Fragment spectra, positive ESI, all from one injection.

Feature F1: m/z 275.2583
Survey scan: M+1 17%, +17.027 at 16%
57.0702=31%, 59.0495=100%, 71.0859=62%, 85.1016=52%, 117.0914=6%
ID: Likely formula C16H34O3 ([M+H]+, ion C16H35O3+). Observed at 19.4 min. CE 35.
Possible structures for C16H34O3 [M+H]+ (probability): 1-(1-decoxypropan-2-yloxy)propan-2-ol, CCCCCCCCCCOCC(C)OCC(C)O 11%; CC(C)CCCC(C)CCOCC(C)OCC(C)O (in silico) 8%; something else 81%
Peaks: 57.0702 C4H9+; 59.0495 C3H7O+; 71.0859 C5H11+; 85.1016 C6H13+; 117.0914 C6H13O2+

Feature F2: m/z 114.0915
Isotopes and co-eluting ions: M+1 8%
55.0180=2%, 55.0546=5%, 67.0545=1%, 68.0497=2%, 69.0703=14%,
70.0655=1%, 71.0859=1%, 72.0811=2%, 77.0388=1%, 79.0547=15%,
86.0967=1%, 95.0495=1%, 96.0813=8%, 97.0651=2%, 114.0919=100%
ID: Ion formula C6H12NO+; adduct and structure open. Observed at 19.4 min. CE 35.
Peaks: 55.0180 C3H3O+ (C3H9N lost); 55.0546 C4H7+ (C2H5NO lost); 67.0545 C5H7+ (CH5NO lost); 68.0497 C4H6N+ (C2H6O lost); 69.0703 C5H9+ (CH3NO lost); 70.0655 C4H8N+ (C2H4O lost); 71.0859 C5H11+ (HNCO lost); 72.0811 C4H10N+ (C2H2O lost); 79.0547 C6H7+ (H2O + NH3 lost); 86.0967 C5H12N+ (CO lost); 96.0813 C6H10N+ (H2O lost); 97.0651 C6H9O+ (NH3 lost); 114.0919 precursor

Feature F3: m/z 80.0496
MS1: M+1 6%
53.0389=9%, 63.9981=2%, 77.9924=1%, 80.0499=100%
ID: Ion formula C5H6N+; adduct and structure open. Possibly formed in the source. Observed at 19.4 min. CE 35.
Peaks: 53.0389 C4H5+ (HCN lost); 80.0499 precursor

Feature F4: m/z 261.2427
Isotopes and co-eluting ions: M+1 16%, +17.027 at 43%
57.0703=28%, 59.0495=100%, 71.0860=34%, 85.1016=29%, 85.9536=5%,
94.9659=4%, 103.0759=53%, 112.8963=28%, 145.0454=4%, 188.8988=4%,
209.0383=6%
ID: Likely formula C15H32O3 ([M+H]+, ion C15H33O3+). Class: Organooxygen compounds. Observed at 19.4 min. CE 35.
Possible structures for C15H32O3 [M+H]+ (probability): 1-[2-(2-methoxyethoxy)ethoxy]decane, CCCCCCCCCCOCCOCCOC 45%; something else 55%
Peaks: 57.0703 C4H9+; 59.0495 C3H7O+; 71.0860 C5H11+; 85.1016 C6H13+; 103.0759 C5H11O2+

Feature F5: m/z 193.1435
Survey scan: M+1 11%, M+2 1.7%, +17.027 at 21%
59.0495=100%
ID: Ion formula C9H21O4+; adduct and structure open. Observed at 19.4 min. CE 35.
Possible structures for C9H20O4 [M+H]+ (probability): 2-[2-(2-hydroxypropoxy)propoxy]propan-1-ol, CC(O)COC(C)COC(C)CO 20%; 3-[3-(3-hydroxypropoxy)propoxy]propan-1-ol, OCCCOCCCOCCCO 12%; CC(CO)OCCCOCCCO (in silico) 4%; something else 64%
Peaks: 59.0495 C3H7O+

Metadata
Source: Vibrio cholerae
Mass spectrometer: Thermo Fusion Orbitrap
This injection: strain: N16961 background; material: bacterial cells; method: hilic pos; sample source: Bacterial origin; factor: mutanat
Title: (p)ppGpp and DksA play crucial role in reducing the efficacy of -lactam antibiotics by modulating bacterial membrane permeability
